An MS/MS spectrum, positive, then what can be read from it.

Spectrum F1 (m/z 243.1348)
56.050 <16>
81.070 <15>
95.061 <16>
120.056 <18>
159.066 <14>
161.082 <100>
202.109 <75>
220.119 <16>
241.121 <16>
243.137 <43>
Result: Ion formula C12H15N6+; adduct and structure open. This ion alone may not settle the call. It comes off at 5.4 min.
Annotated peaks: 56.050 C3H6N+; 81.070 C6H9+; 95.061 C5H7N2+; 120.056 C6H6N3+; 159.066 C8H7N4+ (C4H8N2 lost); 161.082 C8H9N4+ (C4H6N2 lost); 202.109 C10H12N5+ (C2H3N lost); 243.137 C12H15N6+ (precursor)

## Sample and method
Mass spectrometer: Q Exactive
Run type: blank
Method: C8 column, positive mode, Q Exactive
Title: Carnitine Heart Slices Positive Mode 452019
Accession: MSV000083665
